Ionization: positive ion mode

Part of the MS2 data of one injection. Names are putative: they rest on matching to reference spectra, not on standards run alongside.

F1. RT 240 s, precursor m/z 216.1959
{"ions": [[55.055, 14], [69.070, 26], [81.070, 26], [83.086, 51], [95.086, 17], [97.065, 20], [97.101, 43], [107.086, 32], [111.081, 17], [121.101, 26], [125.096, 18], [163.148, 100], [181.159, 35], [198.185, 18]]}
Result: Fragment formulas: 163.148 C12H19+, 97.101 C7H13+, 83.086 C6H11+. Composition C12H26NO2+; not identified further. Class: Fatty Acyls. Confidence 1.00.

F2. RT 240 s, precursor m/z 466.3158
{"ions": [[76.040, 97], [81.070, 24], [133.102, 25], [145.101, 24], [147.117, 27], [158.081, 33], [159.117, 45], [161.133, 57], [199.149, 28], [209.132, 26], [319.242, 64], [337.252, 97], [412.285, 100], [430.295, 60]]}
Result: The precursor loses H4O2 (two waters) to 430.295. Level 2: glycocholic acid | C26H43NO6 | [M+H]+ | CC(CCC(=O)NCC(=O)O)C1CCC2C3C(O)CC4CC(O)CCC4(C)C3CC(O)C12C. Compound class: Lipids and lipid-like molecules > Steroids and steroid derivatives.

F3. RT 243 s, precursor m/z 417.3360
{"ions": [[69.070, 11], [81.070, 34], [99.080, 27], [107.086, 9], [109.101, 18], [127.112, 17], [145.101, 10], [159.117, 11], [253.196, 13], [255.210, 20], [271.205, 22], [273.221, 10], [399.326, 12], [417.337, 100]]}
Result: Fragments: 271.205 C19H27O+, 255.210 C19H27+, 127.112 C8H15O+, 109.101 C8H13+, 99.080 C6H11O+, 81.070 C6H9+. Composition C27H45O3+; not identified further. Class: Steroids and steroid derivatives. Confidence 1.00.

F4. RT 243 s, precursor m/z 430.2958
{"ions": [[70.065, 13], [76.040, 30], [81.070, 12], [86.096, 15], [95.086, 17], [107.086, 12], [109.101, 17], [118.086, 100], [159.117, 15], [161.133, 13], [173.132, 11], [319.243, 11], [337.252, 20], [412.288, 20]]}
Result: Fragments: 337.252 C24H33O+, 159.117 C12H15+, 118.086 C5H12NO2+, 109.101 C8H13+, 95.086 C7H11+, 76.040 C2H6NO2+. Composition C26H40NO4+; not identified further. Class: Steroids and steroid derivatives. Confidence 1.00.

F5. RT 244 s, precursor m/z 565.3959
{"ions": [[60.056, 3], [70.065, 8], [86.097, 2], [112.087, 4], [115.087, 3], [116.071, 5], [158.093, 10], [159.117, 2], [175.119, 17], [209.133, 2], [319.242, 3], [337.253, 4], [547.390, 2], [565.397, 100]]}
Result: Fragments: 175.119 C6H15N4O2+, 158.093 C6H12N3O2+, 116.071 C5H10NO2+, 115.087 C5H11N2O+, 112.087 C5H10N3+, 70.065 C4H8N+. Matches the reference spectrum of Arg-CA. Formula C30H52N4O6, ion [M+H]+, structure CC(CCC(=O)NC(CCCN=C(N)N)C(=O)O)C1CCC2C3C(O)CC4CC(O)CCC4(C)C3CC(O)C12C.

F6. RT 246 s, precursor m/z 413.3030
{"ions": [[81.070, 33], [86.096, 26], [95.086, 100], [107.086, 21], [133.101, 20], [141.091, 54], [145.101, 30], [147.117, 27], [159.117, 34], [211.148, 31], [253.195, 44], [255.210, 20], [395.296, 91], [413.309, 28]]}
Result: Assigned ions: 395.296 C27H39O2+, 95.086 C7H11+. The ion is best explained as C27H41O3+.

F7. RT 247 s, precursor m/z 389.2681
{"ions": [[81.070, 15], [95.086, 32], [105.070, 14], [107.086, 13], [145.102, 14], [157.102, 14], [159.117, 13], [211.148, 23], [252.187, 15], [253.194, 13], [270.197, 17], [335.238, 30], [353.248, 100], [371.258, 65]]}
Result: Assigned ions: 371.258 C24H35O3+, 353.248 C24H33O2+, 95.086 C7H11+. Composition C24H37O4+; not identified further. Class: Steroids and steroid derivatives. Confidence 1.00.

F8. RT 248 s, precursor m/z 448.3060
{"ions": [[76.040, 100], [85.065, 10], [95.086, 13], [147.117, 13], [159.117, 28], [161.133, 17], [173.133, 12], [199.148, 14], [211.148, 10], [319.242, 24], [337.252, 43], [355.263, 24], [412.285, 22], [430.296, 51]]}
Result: Peaks explained: 430.296 C26H40NO4+, 337.252 C24H33O+, 76.040 C2H6NO2+. Likely formula C26H41NO5 ([M+H]+, ion C26H42NO5+). Class: Steroids and steroid derivatives. Confidence 0.97.
Ranked candidates for C26H41NO5 [M+H]+: 7-oxo-glycolithocholate, CC(CCC(=O)NCC(=O)O)C1CCC2C3C(=O)CC4CC(O)CCC4(C)C3CCC12C (0.18); CC(CCC(=O)NCC(=O)O)C1CCC2C3CC(=O)C4CC(O)CCC4(C)C3CCC12C (in silico) (0.03); other (0.79)

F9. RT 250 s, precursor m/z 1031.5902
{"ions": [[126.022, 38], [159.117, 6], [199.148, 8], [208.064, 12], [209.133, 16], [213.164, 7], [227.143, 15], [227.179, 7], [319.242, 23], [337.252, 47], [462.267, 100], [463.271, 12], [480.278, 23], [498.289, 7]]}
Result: Fragment formulas: 462.267 C26H40NO4S+, 227.143 C16H19O+, 126.022 C2H8NO3S+. Composition C52H91N2O14S2+; not identified further. Class: Steroids and steroid derivatives. Confidence 1.00.
Ranked candidates for C26H45NO7S [2M+H]+: taurohyocholic acid, CC(CCC(=O)NCCS(=O)(=O)O)C1CCC2C3C(O)C(O)C4CC(O)CCC4(C)C3CCC12C (0.30); other (0.70)

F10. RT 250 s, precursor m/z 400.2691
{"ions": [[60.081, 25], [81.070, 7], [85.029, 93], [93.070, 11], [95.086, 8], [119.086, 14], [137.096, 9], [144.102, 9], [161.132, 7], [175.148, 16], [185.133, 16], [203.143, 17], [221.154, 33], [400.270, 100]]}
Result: Level 3: CAR 14:2;O2 | C21H37NO6 | [M+H]+. Only the carbons, unsaturation and extra oxygens of the chain are known.

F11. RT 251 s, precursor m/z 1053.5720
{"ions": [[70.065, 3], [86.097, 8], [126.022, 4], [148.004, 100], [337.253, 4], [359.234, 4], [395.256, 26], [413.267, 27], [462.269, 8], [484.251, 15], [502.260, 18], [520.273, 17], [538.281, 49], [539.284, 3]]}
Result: Composition C52H90N2NaO14S2+; not identified further. Class: Steroids and steroid derivatives. Confidence 1.00.
Ranked candidates for C26H45NO7S [2M+Na]+: Taurocholic acid, CC(CCC(=O)NCCS(=O)(=O)O)C1CCC2C3C(O)CC4CC(O)CCC4(C)C3CC(O)C12C (0.30); taurohyocholic acid, CC(CCC(=O)NCCS(=O)(=O)O)C1CCC2C3C(O)C(O)C4CC(O)CCC4(C)C3CCC12C (0.06); CC(CCC(=O)NCCS(=O)(=O)O)C1CCC2C3(O)CCC4CC(O)CCC4(C)C3CC(O)C12C (0.03); other (0.61)

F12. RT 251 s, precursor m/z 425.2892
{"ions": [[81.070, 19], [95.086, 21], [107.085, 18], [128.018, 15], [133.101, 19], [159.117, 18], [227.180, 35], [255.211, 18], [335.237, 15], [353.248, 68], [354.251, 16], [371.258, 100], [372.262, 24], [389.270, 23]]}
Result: Peaks explained: 389.270 C24H37O4+, 371.258 C24H35O3+, 353.248 C24H33O2+, 227.180 C17H23+, 95.086 C7H11+, 81.070 C6H9+. Likely formula C24H40O6 ([M+H]+, ion C24H41O6+). Class: Steroids and steroid derivatives. Confidence 0.93.
Ranked candidates for C24H40O6 [M+H]+: CC(CCC(=O)O)C1CCC2C3C(O)C(O)C4CC(O)CCC4(C)C3CC(O)C12C (0.17); CC(CCC(=O)O)C1(O)CCC2C3C(O)CC4CC(O)CCC4(C)C3CC(O)C21C (0.12); CC(CCC(=O)O)C1C(O)CC2C3C(O)CC4CC(O)CCC4(C)C3CC(O)C21C (0.08); 1beta-Hydroxycholic acid, CC(CCC(=O)O)C1CCC2C3C(O)CC4CC(O)CC(O)C4(C)C3CC(O)C12C (0.08); other (0.55)

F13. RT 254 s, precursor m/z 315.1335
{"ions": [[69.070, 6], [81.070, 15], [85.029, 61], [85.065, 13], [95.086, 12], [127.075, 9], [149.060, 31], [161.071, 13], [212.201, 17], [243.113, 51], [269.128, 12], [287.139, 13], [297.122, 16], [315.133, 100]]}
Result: Main product ions: 243.113 C14H15N2O2+, 149.060 C9H9O2+, 85.029 C4H5O2+. Composition C17H19N2O4+; not identified further. Confidence 0.98.

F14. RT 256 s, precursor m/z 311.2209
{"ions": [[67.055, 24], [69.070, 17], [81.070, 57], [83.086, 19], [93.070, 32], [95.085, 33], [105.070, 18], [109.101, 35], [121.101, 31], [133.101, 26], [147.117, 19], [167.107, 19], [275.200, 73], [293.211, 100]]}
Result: Composition C18H31O4+; not identified further. Class: Fatty Acyls. Confidence 1.00.

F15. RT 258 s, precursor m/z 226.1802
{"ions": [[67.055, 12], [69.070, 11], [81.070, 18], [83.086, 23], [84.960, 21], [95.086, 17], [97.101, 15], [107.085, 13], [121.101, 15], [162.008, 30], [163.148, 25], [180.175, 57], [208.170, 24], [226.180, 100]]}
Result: Composition C13H24NO2+; not identified further. Confidence 0.99.

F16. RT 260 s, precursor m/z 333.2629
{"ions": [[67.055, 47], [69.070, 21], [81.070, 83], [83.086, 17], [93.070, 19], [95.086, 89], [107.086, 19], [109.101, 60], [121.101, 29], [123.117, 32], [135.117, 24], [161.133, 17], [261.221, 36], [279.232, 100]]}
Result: Assigned ions: 279.232 C18H31O2+, 109.101 C8H13+, 95.086 C7H11+, 81.070 C6H9+. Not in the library, but it fragments like 13,14-dihydro Prostaglandin F1-alpha (CCCCCC(O)CCC1C(O)CC(O)C1CCCCCCC(=O)O) offset by -26.0157 = -C2H2. (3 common, 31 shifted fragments) Formula C18H36O5, [M+H]+. Likely change: C2H2 fewer. The formula is firmer than the structure.

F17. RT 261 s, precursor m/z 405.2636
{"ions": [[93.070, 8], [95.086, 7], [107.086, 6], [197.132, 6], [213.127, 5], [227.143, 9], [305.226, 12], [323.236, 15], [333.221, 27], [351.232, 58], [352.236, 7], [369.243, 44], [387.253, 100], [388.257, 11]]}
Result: Assigned ions: 387.253 C24H35O4+, 369.243 C24H33O3+, 351.232 C24H31O2+, 333.221 C24H29O+, 323.236 C23H31O+, 305.226 C23H29+. Likely formula C24H36O5 ([M+H]+, ion C24H37O5+). Class: Steroids and steroid derivatives. Confidence 0.84.
Ranked candidates for C24H36O5 [M+H]+: 12alpha-hydroxy-3,7-diketocholanic acid, CC(CCC(=O)O)C1CCC2C3C(=O)CC4CC(=O)CCC4(C)C3CC(O)C12C (0.15); 3alpha,12alpha-Dihydroxy-6-oxo-5beta-chol-7-en-24-oic Acid, CC(CCC(=O)O)C1CCC2C3=CC(=O)C4CC(O)CCC4(C)C3CC(O)C21C (0.09); 6,7-diketolithocholic acid, CC(CCC(=O)O)C1CCC2C3C(=O)C(=O)C4CC(O)CCC4(C)C3CCC12C (0.04); 3alpha-Hydroxy-1,7-dioxo-5beta-cholan-24-oic Acid, CC(CCC(=O)O)C1CCC2C3C(=O)CC4CC(O)CC(=O)C4(C)C3CCC12C (0.04); 2beta,3beta-Dihydroxy-6-oxo-5alpha-chol-7-en-24-oic acid, CC(CCC(=O)O)C1CCC2C3=CC(=O)C4CC(O)C(O)CC4(C)C3CCC21C (0.03); other (0.65)

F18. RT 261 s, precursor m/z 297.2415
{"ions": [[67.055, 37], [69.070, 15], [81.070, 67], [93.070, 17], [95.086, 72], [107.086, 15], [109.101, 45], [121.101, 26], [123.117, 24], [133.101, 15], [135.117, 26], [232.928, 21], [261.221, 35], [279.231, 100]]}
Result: Main product ions: 279.231 C18H31O2+, 261.221 C18H29O+, 109.101 C8H13+, 95.086 C7H11+, 81.070 C6H9+, 67.055 C5H7+. Composition C18H33O3+; not identified further. Confidence 1.00.

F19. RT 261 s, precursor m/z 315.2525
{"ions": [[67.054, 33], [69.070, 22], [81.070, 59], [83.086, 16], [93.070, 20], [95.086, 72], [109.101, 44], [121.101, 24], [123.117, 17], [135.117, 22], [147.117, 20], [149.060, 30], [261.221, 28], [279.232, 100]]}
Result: Main product ions: 279.232 C18H31O2+, 109.101 C8H13+, 95.086 C7H11+, 81.070 C6H9+. Likely formula C18H34O4 ([M+H]+, ion C18H35O4+). Confidence 0.80.
Ranked candidates for C18H34O4 [M+H]+: 18-hydroxy-(9,10)-epoxy-octadecanoate, O=C(O)CCCCCCCC1OC1CCCCCCCCO (0.10); other (0.90)

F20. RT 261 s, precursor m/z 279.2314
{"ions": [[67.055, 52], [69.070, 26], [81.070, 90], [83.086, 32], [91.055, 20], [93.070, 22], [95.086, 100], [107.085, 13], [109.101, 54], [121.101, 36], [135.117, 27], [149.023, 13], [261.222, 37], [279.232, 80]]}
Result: Composition C18H31O2+; not identified further. Class: Fatty Acyls. Confidence 1.00. Co-elutes with F16, which gives this ion as a fragment: possibly formed in the source.

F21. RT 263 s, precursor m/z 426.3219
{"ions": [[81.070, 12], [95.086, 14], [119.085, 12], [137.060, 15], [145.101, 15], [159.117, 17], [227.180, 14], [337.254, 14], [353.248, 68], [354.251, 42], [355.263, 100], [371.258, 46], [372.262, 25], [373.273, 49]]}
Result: Assigned ions: 373.273 C24H37O3+, 355.263 C24H35O2+, 337.254 C24H33O+, 159.117 C12H15+, 145.101 C11H13+, 137.060 C8H9O2+. Composition C24H44NO5+; not identified further. Class: Steroids and steroid derivatives. Confidence 1.00.

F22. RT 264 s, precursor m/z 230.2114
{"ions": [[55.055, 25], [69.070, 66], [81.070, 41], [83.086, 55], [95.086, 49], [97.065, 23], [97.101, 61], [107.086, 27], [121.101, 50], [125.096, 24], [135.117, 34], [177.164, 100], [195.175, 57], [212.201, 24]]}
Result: Fragments: 195.175 C13H23O+, 177.164 C13H21+, 121.101 C9H13+, 97.101 C7H13+, 83.086 C6H11+, 69.070 C5H9+. Composition C13H28NO2+; not identified further. Class: Fatty Acyls. Confidence 0.99.

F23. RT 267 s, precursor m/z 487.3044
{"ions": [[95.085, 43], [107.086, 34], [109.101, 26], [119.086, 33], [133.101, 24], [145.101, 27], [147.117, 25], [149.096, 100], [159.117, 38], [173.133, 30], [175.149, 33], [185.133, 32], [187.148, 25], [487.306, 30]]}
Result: Peaks explained: 175.149 C13H19+, 159.117 C12H15+, 149.096 C10H13O+, 119.086 C9H11+, 107.086 C8H11+, 95.085 C7H11+. Composition C29H43O6+; not identified further. Confidence 1.00.

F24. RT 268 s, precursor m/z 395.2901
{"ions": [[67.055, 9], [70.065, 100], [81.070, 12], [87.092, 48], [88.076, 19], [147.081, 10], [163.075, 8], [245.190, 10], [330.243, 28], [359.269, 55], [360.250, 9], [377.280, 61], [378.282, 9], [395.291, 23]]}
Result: Assigned ions: 377.280 C22H37N2O3+, 359.269 C22H35N2O2+, 330.243 C21H32NO2+, 88.076 C4H10NO+, 87.092 C4H11N2+, 70.065 C4H8N+. Likely formula C22H38N2O4 ([M+H]+, ion C22H39N2O4+). Confidence 0.84.

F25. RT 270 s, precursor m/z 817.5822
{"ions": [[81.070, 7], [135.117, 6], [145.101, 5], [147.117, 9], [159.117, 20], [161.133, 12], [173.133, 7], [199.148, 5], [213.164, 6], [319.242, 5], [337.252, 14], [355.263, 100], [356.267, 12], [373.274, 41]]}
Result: Fragments: 373.274 C24H37O3+, 355.263 C24H35O2+, 337.252 C24H33O+, 161.133 C12H17+, 159.117 C12H15+, 147.117 C11H15+. Composition C48H81O10+; not identified further. Class: Steroids and steroid derivatives. Confidence 1.00.
Ranked candidates for C24H40O5 [2M+H]+: Muricholic acid, CC(CCC(=O)O)C1CCC2C3C(O)C(O)C4CC(O)CCC4(C)C3CCC12C (0.30); other (0.70)

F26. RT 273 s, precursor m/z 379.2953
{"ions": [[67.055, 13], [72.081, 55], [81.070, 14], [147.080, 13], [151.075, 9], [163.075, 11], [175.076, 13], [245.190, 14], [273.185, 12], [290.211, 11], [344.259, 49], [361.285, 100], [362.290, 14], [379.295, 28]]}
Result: Main product ions: 361.285 C22H37N2O2+, 344.259 C22H34NO2+, 72.081 C4H10N+. Likely formula C22H38N2O3 ([M+H]+, ion C22H39N2O3+). Confidence 0.89.

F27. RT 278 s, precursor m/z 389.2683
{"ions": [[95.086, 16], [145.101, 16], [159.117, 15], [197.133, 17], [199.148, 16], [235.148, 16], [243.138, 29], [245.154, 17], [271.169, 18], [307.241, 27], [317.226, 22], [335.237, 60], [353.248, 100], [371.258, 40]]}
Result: Assigned ions: 371.258 C24H35O3+, 353.248 C24H33O2+, 335.237 C24H31O+, 317.226 C24H29+, 307.241 C23H31+, 243.138 C16H19O2+. Composition C24H37O4+; not identified further. Class: Steroids and steroid derivatives. Confidence 1.00.

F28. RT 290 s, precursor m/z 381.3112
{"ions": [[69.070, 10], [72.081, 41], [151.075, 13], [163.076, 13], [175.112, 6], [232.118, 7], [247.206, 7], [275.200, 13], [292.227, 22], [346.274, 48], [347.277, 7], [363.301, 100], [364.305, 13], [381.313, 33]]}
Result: Fragment formulas: 363.301 C22H39N2O2+, 346.274 C22H36NO2+. Composition C22H41N2O3+; not identified further. Confidence 0.99.

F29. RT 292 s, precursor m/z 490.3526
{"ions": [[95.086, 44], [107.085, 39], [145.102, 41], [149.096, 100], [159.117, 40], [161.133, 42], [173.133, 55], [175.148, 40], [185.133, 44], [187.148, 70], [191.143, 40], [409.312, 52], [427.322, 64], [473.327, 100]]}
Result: Composition C29H48NO5+; not identified further. Confidence 0.96.

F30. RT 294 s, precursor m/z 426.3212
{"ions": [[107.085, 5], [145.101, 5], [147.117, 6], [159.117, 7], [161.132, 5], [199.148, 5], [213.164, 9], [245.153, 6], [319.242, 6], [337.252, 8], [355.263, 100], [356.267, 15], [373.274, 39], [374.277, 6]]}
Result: Fragments: 373.274 C24H37O3+, 355.263 C24H35O2+. cholic acid, C24H40O5, [M+NH4]+, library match (level 2). SMILES CC(CCC(=O)O)C1CCC2C3C(O)CC4CC(O)CCC4(C)C3CC(O)C12C. (Lipids and lipid-like molecules / Steroids and steroid derivatives)

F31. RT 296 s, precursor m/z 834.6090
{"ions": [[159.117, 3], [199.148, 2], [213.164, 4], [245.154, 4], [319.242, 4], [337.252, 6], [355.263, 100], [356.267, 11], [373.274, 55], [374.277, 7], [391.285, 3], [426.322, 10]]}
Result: Fragment formulas: 426.322 C24H44NO5+, 373.274 C24H37O3+, 355.263 C24H35O2+, 337.252 C24H33O+, 245.154 C16H21O2+. Composition C48H84NO10+; not identified further. Confidence 0.95.

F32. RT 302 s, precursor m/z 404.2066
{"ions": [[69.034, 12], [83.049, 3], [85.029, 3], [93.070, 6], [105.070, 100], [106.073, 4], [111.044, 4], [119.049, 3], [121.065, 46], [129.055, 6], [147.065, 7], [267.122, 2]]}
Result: Main product ions: 147.065 C6H11O4+, 129.055 C6H9O3+, 121.065 C8H9O+, 105.070 C8H9+, 93.070 C7H9+, 69.034 C4H5O+. Likely formula C22H26O6 ([M+NH4]+, ion C22H30NO6+). Confidence 0.98.
Ranked candidates for C22H26O6 [M+NH4]+: Cc1ccc(C2OC3COC(c4ccc(C)cc4)OC3C(C(O)CO)O2)cc1 (0.47); Cc1ccc(C2OCC(C(O)C(O)C3COC(c4ccc(C)cc4)O3)O2)cc1 (0.09); Cc1ccccc1C1OC2COC(c3ccccc3C)OC2C(C(O)CO)O1 (0.04); Cc1ccc(C2OCC(C3OC(c4ccc(C)cc4)OC3C(O)CO)O2)cc1 (0.03); other (0.37)

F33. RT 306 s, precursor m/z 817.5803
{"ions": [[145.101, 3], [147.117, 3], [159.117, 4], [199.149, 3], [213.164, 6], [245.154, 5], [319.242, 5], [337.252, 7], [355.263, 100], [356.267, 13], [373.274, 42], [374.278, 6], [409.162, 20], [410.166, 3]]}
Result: Fragments: 373.274 C24H37O3+, 355.263 C24H35O2+, 337.252 C24H33O+. Composition C48H81O10+; not identified further. Class: Steroids and steroid derivatives. Confidence 1.00.
Ranked candidates for C24H40O5 [2M+H]+: cholic acid, CC(CCC(=O)O)C1CCC2C3C(O)CC4CC(O)CCC4(C)C3CC(O)C12C (0.30); other (0.70)
